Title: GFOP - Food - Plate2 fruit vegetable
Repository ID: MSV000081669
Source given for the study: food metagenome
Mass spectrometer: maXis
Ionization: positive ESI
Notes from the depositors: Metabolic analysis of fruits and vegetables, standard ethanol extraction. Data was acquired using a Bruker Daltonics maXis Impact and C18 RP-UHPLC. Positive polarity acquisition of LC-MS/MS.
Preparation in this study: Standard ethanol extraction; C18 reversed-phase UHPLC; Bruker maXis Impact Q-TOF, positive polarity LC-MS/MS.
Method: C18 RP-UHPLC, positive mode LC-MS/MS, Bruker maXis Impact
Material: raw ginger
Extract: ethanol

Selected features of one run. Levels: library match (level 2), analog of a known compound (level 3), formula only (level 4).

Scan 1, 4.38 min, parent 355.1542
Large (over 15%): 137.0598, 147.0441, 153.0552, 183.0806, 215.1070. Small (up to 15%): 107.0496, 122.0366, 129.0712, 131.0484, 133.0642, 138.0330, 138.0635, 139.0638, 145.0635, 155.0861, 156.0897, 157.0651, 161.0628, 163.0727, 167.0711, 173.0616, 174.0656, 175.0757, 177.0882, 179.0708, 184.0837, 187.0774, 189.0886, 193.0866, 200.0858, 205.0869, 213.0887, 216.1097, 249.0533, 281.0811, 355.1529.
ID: The ion is C21H23O5+. (p = 0.99).
Fragment ions: 355.1529 = C21H23O5+ (precursor); 281.0811 = C17H13O4+ (loss of C4H10O); 215.1070 = C14H15O2+ (loss of C7H8O3); 193.0866 = C11H13O3+ (loss of C10H10O2); 183.0806 = C13H11O+ (loss of C8H12O4); 179.0708 = C10H11O3+ (loss of C11H12O2); 175.0757 = C11H11O2+ (loss of C10H12O3); 167.0711 = C9H11O3+ (loss of C12H12O2); 155.0861 = C12H11+; 153.0552 = C8H9O3+; 147.0441 = C9H7O2+

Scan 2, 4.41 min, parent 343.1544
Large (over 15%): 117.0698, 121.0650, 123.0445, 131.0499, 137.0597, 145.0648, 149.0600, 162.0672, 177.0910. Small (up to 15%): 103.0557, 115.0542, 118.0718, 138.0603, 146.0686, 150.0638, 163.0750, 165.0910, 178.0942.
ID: The ion is C20H23O5+. Likely class: Diarylheptanoids. (p = 1.00).
Fragment ions: 177.0910 = C11H13O2+ (loss of C9H10O3); 163.0750 = C10H11O2+ (loss of C10H12O3); 162.0672 = C10H10O2+•; 149.0600 = C9H9O2+ (loss of C11H14O3); 145.0648 = C10H9O+ (loss of C10H14O4); 131.0499 = C9H7O+; 123.0445 = C7H7O2+; 121.0650 = C8H9O+; 117.0698 = C9H9+

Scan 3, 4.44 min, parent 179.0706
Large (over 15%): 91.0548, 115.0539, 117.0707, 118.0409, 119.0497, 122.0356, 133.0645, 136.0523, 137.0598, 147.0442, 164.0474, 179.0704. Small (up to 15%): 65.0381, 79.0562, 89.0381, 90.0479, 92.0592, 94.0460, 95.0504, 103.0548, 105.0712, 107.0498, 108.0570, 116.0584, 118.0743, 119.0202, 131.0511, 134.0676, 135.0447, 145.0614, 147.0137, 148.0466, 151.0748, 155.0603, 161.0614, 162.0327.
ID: The ion is C10H11O3+. Possibly formed in the source. (p = 0.93).
Fragment ions: 179.0704 = C10H11O3+ (precursor); 164.0474 = C9H8O3+•; 147.0442 = C9H7O2+ (loss of CH4O); 136.0523 = C8H8O2+•; 133.0645 = C9H9O+ (loss of CH2O2); 122.0356 = C7H6O2+•; 119.0497 = C8H7O+ (loss of C2H4O2); 118.0409 = C8H6O+•; 117.0707 = C9H9+ (loss of CH2O3); 115.0539 = C9H7+ (loss of CH2O2 + H2O); 107.0498 = C7H7O+ (loss of C3H4O2); 103.0548 = C8H7+ (loss of C2H4O3); 95.0504 = C6H7O+ (loss of C4H4O2); 91.0548 = C7H7+ (loss of C3H4O3); 89.0381 = C7H5+ (loss of C3H6O3)

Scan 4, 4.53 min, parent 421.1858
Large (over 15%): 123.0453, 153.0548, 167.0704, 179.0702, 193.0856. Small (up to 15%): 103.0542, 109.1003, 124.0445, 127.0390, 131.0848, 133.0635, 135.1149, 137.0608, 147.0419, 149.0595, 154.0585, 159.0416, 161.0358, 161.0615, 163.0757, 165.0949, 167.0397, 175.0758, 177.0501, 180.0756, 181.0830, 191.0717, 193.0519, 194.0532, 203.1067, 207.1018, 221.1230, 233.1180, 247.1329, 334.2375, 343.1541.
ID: The ion is C22H29O8+. (p = 0.97).
Fragment ions: 343.1541 = C20H23O5+ (loss of C2H6O3); 233.1180 = C14H17O3+ (loss of C8H12O5); 207.1018 = C12H15O3+; 203.1067 = C13H15O2+; 193.0856 = C11H13O3+; 191.0717 = C11H11O3+; 179.0702 = C10H11O3+; 175.0758 = C11H11O2+; 167.0704 = C9H11O3+; 153.0548 = C8H9O3+; 149.0595 = C9H9O2+; 127.0390 = C6H7O3+; 123.0453 = C7H7O2+; 103.0542 = C8H7+

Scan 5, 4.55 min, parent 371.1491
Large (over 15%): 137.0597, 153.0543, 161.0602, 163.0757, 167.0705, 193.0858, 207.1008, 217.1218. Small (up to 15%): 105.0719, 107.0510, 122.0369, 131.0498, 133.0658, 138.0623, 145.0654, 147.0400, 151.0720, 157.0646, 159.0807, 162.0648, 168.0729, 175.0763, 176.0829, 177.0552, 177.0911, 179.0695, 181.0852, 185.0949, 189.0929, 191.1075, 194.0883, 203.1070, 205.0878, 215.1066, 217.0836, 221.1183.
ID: The ion is C21H23O6+. (p = 0.97).
Fragment ions: 221.1183 = C13H17O3+ (loss of C8H6O3); 215.1066 = C14H15O2+ (loss of C7H8O4); 203.1070 = C13H15O2+ (loss of C8H8O4); 193.0858 = C11H13O3+ (loss of C10H10O3); 177.0911 = C11H13O2+ (loss of C10H10O4); 177.0552 = C10H9O3+ (loss of C11H14O3); 175.0763 = C11H11O2+ (loss of C10H12O4); 167.0705 = C9H11O3+; 163.0757 = C10H11O2+; 161.0602 = C10H9O2+; 159.0807 = C11H11O+; 157.0646 = C11H9O+; 153.0543 = C8H9O3+; 145.0654 = C10H9O+; 133.0658 = C9H9O+; 131.0498 = C9H7O+

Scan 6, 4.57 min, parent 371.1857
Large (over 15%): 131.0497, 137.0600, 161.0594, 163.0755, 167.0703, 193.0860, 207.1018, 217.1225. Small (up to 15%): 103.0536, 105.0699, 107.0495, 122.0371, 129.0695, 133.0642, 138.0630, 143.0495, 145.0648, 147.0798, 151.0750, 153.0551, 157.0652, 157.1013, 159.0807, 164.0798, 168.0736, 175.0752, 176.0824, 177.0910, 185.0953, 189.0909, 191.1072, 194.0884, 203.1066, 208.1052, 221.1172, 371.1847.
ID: The ion is C22H27O5+. Possibly formed in the source. (p = 1.00).
Fragment ions: 371.1847 = C22H27O5+ (precursor); 221.1172 = C13H17O3+ (loss of C9H10O2); 217.1225 = C14H17O2+ (loss of C8H10O3); 207.1018 = C12H15O3+ (loss of C10H12O2); 203.1066 = C13H15O2+ (loss of C9H12O3); 193.0860 = C11H13O3+ (loss of C11H14O2); 189.0909 = C12H13O2+ (loss of C10H14O3); 177.0910 = C11H13O2+ (loss of C11H14O3); 175.0752 = C11H11O2+ (loss of C11H16O3); 167.0703 = C9H11O3+; 163.0755 = C10H11O2+; 161.0594 = C10H9O2+; 159.0807 = C11H11O+; 157.1013 = C12H13+; 157.0652 = C11H9O+; 153.0551 = C8H9O3+; 151.0750 = C9H11O2+; 145.0648 = C10H9O+; 131.0497 = C9H7O+; 129.0695 = C10H9+; 107.0495 = C7H7O+; 103.0536 = C8H7+

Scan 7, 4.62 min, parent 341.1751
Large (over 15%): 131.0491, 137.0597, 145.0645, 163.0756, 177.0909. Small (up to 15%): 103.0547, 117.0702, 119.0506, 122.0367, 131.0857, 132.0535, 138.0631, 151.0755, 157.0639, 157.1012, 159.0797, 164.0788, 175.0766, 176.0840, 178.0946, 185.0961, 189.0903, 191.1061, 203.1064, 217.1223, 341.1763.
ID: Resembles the [M+H-2H2O]+ spectrum of Secoisolariciresinol (COc1cc(CC(CO)C(CO)Cc2ccc(O)c(OC)c2)ccc1O, m/z 327.1591); the precursor differs by +CH2. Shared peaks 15, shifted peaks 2. Ion formula C21H25O4+. The scaffold is a hypothesis.
Fragment ions: 341.1763 = C21H25O4+ (precursor); 217.1223 = C14H17O2+ (loss of C7H8O2); 203.1064 = C13H15O2+ (loss of C8H10O2); 185.0961 = C13H13O+ (loss of C8H12O3); 177.0909 = C11H13O2+ (loss of C10H12O2); 175.0766 = C11H11O2+ (loss of C10H14O2); 163.0756 = C10H11O2+ (loss of C11H14O2); 151.0755 = C9H11O2+ (loss of C12H14O2); 145.0645 = C10H9O+ (loss of C11H16O3); 131.0857 = C10H11+; 131.0491 = C9H7O+; 117.0702 = C9H9+; 103.0547 = C8H7+

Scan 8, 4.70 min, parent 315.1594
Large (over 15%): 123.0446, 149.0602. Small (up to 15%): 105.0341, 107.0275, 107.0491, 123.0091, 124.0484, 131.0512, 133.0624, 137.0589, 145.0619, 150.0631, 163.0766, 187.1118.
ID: The ion is C19H23O4+. (p = 1.00).
Fragment ions: 163.0766 = C10H11O2+ (loss of C9H12O2); 149.0602 = C9H9O2+ (loss of C10H14O2); 123.0446 = C7H7O2+ (loss of C12H16O2); 107.0491 = C7H7O+; 105.0341 = C7H5O+
Ranked candidates: 0.07 Oc1ccc(C=CCCC(O)CCc2ccc(O)c(O)c2)cc1 as [M+H]+; 0.04 Rubranol, Oc1ccc(CCCCC(O)CCc2ccc(O)c(O)c2)cc1O as [M+H-H2O]+; 0.89 none of these

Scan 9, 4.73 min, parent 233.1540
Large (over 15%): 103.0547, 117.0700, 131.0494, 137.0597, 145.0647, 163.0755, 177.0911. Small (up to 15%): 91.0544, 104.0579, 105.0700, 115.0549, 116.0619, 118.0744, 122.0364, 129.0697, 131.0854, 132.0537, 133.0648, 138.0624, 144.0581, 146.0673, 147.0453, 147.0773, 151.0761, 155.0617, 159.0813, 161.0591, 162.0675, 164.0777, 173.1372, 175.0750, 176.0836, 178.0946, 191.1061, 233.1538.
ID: The ion is C15H21O2+. (p = 1.00).
Fragment ions: 233.1538 = C15H21O2+ (precursor); 177.0911 = C11H13O2+ (loss of C4H8); 175.0750 = C11H11O2+ (loss of C4H10); 163.0755 = C10H11O2+ (loss of C5H10); 159.0813 = C11H11O+ (loss of C4H10O); 151.0761 = C9H11O2+ (loss of C6H10); 147.0453 = C9H7O2+ (loss of C6H14); 145.0647 = C10H9O+ (loss of C5H12O); 133.0648 = C9H9O+ (loss of C6H12O); 131.0854 = C10H11+ (loss of C5H10O2); 131.0494 = C9H7O+ (loss of C6H14O); 122.0364 = C7H6O2+•; 117.0700 = C9H9+ (loss of C6H12O2); 115.0549 = C9H7+ (loss of C6H14O2); 103.0547 = C8H7+ (loss of C7H14O2)
Ranked candidates for C15H22O3 [M+H-H2O]+: 0.11 4-[(Z)-3-hydroxyoct-1-enyl]-2-methoxyphenol, CCCCCC(O)C=Cc1ccc(O)c(OC)c1; 0.89 none of these

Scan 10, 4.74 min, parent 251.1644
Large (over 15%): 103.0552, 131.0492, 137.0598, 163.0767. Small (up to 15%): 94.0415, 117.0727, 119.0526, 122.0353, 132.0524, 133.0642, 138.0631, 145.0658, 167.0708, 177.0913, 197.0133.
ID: The ion is C15H23O3+. (p = 0.94).
Fragment ions: 163.0767 = C10H11O2+ (loss of C5H12O); 133.0642 = C9H9O+ (loss of C6H14O2); 131.0492 = C9H7O+ (loss of C6H16O2); 103.0552 = C8H7+ (loss of C7H16O3)
Ranked candidates: 0.30 [4]-Gingerdiol, CCCC(O)CC(O)CCc1ccc(O)c(OC)c1 as [M+H-H2O]+; 0.04 1-(4-hydroxy-3-methoxyphenyl)octan-3-one, CCCCCC(=O)CCc1ccc(O)c(OC)c1 as [M+H]+; 0.03 C=CCCCC(O)CCc1ccc(O)c(OC)c1 as [M+H]+ (in silico); 0.63 none of these

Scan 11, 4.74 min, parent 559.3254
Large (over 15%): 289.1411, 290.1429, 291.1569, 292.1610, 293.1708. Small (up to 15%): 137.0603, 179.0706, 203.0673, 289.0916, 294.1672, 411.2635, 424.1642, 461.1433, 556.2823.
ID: The ion is C30H48NaO8+. (p = 0.94).
Fragment ions: 291.1569 = C15H24NaO4+; 289.1411 = C15H22NaO4+; 289.0916 = C12H17O8+

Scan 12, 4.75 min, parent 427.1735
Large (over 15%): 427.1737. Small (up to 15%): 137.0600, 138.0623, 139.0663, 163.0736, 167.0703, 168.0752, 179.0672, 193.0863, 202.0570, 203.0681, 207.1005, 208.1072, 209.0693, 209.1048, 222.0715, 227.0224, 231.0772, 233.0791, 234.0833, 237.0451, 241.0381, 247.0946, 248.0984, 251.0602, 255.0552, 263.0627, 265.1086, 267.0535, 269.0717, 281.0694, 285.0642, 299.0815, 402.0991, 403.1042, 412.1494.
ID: Likely formula C22H28O7 ([M+Na]+, ion C22H28NaO7+). (p = 0.92).
Fragment ions: 427.1737 = C22H28NaO7+ (precursor); 265.1086 = C14H17O5+ (loss of C8H11NaO2); 247.0946 = C12H16NaO4+ (loss of C10H12O3); 233.0791 = C11H14NaO4+ (loss of C11H14O3); 207.1005 = C10H16NaO3+; 203.0681 = C10H12NaO3+; 193.0863 = C11H13O3+; 167.0703 = C9H11O3+; 163.0736 = C8H12NaO2+

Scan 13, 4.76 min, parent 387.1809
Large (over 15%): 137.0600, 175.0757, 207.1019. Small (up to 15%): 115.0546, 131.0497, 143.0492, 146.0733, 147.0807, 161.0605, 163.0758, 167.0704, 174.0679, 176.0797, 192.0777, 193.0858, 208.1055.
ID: The ion is C22H27O6+. (p = 1.00).
Fragment ions: 207.1019 = C12H15O3+ (loss of C10H12O3); 193.0858 = C11H13O3+ (loss of C11H14O3); 175.0757 = C11H11O2+; 167.0704 = C9H11O3+; 147.0807 = C10H11O+

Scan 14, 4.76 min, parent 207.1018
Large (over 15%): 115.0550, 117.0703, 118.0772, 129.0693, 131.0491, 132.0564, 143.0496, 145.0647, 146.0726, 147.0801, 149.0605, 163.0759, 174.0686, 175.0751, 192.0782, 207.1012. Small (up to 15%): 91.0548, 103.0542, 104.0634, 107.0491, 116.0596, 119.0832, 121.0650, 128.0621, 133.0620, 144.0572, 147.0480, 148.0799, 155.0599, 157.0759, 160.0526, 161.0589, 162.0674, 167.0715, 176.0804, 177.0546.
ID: The ion is C12H15O3+. (p = 0.99) Co-elutes with 13, which gives this ion as a fragment: possibly formed in the source.
Fragment ions: 207.1012 = C12H15O3+ (precursor); 192.0782 = C11H12O3+•; 177.0546 = C10H9O3+ (loss of C2H6); 175.0751 = C11H11O2+ (loss of CH4O); 174.0686 = C11H10O2+•; 163.0759 = C10H11O2+ (loss of C2H4O); 160.0526 = C10H8O2+•; 149.0605 = C9H9O2+ (loss of C3H6O); 147.0801 = C10H11O+ (loss of C2H4O2); 146.0726 = C10H10O+•; 145.0647 = C10H9O+ (loss of C2H6O2); 143.0496 = C10H7O+ (loss of C2H8O2); 132.0564 = C9H8O+•; 131.0491 = C9H7O+ (loss of C3H8O2); 129.0693 = C10H9+ (loss of C2H6O3); 128.0621 = C10H8+•; 118.0772 = C9H10+•; 117.0703 = C9H9+ (loss of C3H6O3); 115.0550 = C9H7+ (loss of C3H8O3); 107.0491 = C7H7O+ (loss of C5H8O2); 103.0542 = C8H7+ (loss of C4H8O3); 91.0548 = C7H7+ (loss of C5H8O3)

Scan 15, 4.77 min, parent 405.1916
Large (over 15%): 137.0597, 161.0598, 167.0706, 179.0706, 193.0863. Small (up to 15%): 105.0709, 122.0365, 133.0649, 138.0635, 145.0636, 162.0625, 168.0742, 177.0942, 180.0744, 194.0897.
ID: Likely formula C22H28O7 ([M+H]+, ion C22H29O7+). (p = 1.00).
Fragment ions: 193.0863 = C11H13O3+; 179.0706 = C10H11O3+; 167.0706 = C9H11O3+; 161.0598 = C10H9O2+; 133.0649 = C9H9O+
Ranked candidates for C22H28O7 [M+H]+: 0.47 COc1cc(CCC(=O)CC(O)CCc2cc(OC)c(O)c(OC)c2)ccc1O; 0.53 none of these

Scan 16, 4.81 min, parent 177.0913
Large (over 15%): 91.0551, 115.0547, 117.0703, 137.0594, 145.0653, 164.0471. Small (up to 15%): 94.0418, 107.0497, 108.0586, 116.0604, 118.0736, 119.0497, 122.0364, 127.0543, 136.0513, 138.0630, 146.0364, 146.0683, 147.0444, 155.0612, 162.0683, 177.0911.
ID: The ion is C11H13O2+. (p = 1.00).
Fragment ions: 177.0911 = C11H13O2+ (precursor); 147.0444 = C9H7O2+ (loss of C2H6); 145.0653 = C10H9O+ (loss of CH4O); 136.0513 = C8H8O2+•; 127.0543 = C10H7+ (loss of CH6O2); 122.0364 = C7H6O2+•; 119.0497 = C8H7O+ (loss of C3H6O); 117.0703 = C9H9+ (loss of C2H4O2); 115.0547 = C9H7+ (loss of C2H6O2); 91.0551 = C7H7+ (loss of C4H6O2)

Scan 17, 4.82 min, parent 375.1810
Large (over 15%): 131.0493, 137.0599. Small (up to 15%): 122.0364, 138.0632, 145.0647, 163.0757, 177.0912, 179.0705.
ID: Neutral formula C21H26O6 ([M+H]+); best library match Hexahydrocurcumin, SMILES COc1cc(CCC(=O)CC(O)CCc2ccc(O)c(OC)c2)ccc1O. Class: Diarylheptanoids.
Fragment ions: 179.0705 = C10H11O3+ (loss of C11H16O3); 177.0912 = C11H13O2+ (loss of C10H14O4); 163.0757 = C10H11O2+; 145.0647 = C10H9O+; 131.0493 = C9H7O+

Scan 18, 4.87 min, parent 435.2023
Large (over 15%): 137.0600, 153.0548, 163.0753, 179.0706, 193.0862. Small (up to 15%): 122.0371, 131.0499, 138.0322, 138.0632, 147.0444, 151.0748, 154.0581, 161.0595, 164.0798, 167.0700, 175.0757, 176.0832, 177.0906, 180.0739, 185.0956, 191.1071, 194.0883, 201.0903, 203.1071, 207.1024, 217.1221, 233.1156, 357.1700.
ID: Likely formula C23H30O8 ([M+H]+, ion C23H31O8+). Likely class: Diarylheptanoids. (p = 0.99).
Fragment ions: 357.1700 = C21H25O5+ (loss of C2H6O3); 217.1221 = C14H17O2+; 193.0862 = C11H13O3+; 179.0706 = C10H11O3+; 177.0906 = C11H13O2+; 175.0757 = C11H11O2+; 167.0700 = C9H11O3+; 163.0753 = C10H11O2+; 161.0595 = C10H9O2+; 153.0548 = C8H9O3+; 147.0444 = C9H7O2+; 131.0499 = C9H7O+
